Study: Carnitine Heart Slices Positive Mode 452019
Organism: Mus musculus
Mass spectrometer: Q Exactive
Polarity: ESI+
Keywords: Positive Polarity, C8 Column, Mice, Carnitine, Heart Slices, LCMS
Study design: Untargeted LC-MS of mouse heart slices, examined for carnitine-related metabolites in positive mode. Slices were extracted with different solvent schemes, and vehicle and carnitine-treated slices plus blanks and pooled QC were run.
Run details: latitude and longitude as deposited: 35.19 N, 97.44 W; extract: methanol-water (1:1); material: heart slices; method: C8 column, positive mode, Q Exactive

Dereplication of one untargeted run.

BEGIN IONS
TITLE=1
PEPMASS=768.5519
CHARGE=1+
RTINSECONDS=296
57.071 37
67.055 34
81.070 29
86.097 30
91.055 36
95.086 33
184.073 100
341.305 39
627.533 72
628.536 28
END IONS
Ion formula C43H79NO8P+; adduct and structure open. Likely class: Glycerophospholipids.
Peaks:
  57.071: C4H9+
  67.055: C5H7+
  81.070: C6H9+
  86.097: C5H12N+
  91.055: C7H7+
  95.086: C7H11+
  184.073: C5H15NO4P+
  341.305: C21H41O3+
  627.533: C41H71O4+

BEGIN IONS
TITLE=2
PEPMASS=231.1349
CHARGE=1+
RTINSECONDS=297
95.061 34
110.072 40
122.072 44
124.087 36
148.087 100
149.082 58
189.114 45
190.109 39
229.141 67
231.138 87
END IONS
Ion formula C11H15N6+; adduct and structure open. This ion alone may not settle the call.
Peaks:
  95.061: C5H7N2+
  110.072: C5H8N3+
  122.072: C6H8N3+
  124.087: C6H10N3+
  148.087: C8H10N3+
  149.082: C7H9N4+
  189.114: C10H13N4+
  190.109: C9H12N5+
  231.138: precursor

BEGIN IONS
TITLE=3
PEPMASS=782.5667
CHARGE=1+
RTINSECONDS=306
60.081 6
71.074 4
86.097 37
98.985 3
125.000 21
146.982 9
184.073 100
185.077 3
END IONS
Ion formula C42H82NNaO8P+; adduct and structure open. Likely class: Glycerophospholipids.
Peaks:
  60.081: C3H10N+
  86.097: C5H12N+
  146.982: C2H5NaO4P+

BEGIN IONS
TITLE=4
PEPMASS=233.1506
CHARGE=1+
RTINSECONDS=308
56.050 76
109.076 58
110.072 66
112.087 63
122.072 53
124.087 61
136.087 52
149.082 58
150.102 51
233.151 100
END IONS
Ion formula C11H17N6+; adduct and structure open. This ion alone may not settle the call.
Peaks:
  56.050: C3H6N+
  109.076: C6H9N2+
  110.072: C5H8N3+
  112.087: C5H10N3+
  122.072: C6H8N3+
  124.087: C6H10N3+
  136.087: C7H10N3+
  149.082: C7H9N4+
  150.102: C8H12N3+
  233.151: precursor

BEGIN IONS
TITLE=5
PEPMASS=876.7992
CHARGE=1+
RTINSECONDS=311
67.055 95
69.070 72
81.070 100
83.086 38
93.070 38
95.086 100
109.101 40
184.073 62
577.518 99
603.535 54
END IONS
Formula only (level 4): ion C55H106NO6+; adduct uncertain.
Peaks:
  67.055: C5H7+
  69.070: C5H9+
  81.070: C6H9+
  83.086: C6H11+
  93.070: C7H9+
  95.086: C7H11+
  109.101: C8H13+
  184.073: C9H12O4+•
  577.518: C37H69O4+
  603.535: C39H71O4+

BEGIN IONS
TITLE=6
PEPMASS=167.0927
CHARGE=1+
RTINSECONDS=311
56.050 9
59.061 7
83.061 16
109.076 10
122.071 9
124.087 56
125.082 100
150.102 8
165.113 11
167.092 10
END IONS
C7H11N4O+; most likely C7H10N4O as [M+H]+. No structure assigned. Likely class: Organonitrogen compounds.
Peaks:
  56.050: C3H6N+
  59.061: C2H7N2+
  83.061: C4H7N2+
  109.076: C6H9N2+
  122.071: C6H8N3+
  124.087: C6H10N3+
  125.082: C5H9N4+
  167.092: precursor
Ranked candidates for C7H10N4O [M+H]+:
  CC(=O)Nc1nc(C)nc(C)n1 (in silico) 0.06
  CC(=O)Nc1nnc(C)c(C)n1 (in silico) 0.05
  N-[6-(methylamino)pyrimidin-4-yl]acetamide, CNc1cc(NC(C)=O)ncn1 0.04
  other 0.85

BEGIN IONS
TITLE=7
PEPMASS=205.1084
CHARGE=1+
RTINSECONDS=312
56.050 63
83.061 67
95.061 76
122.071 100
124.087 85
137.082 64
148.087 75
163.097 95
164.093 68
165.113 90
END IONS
The ion is best explained as C10H13N4O+.
Peaks:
  56.050: C3H6N+
  83.061: C4H7N2+
  95.061: C5H7N2+
  122.071: C6H8N3+
  124.087: C6H10N3+
  137.082: C6H9N4+
  148.087: C8H10N3+
  163.097: C8H11N4+

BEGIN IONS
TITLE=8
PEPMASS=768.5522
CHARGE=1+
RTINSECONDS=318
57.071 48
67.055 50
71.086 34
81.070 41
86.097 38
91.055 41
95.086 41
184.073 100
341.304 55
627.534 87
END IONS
Ion formula C43H79NO8P+; adduct and structure open. Likely class: Glycerophospholipids.
Peaks:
  57.071: C4H9+
  67.055: C5H7+
  71.086: C5H11+
  81.070: C6H9+
  86.097: C5H12N+
  91.055: C7H7+
  95.086: C7H11+
  184.073: C5H15NO4P+
  341.304: C21H41O3+
  627.534: C41H71O4+
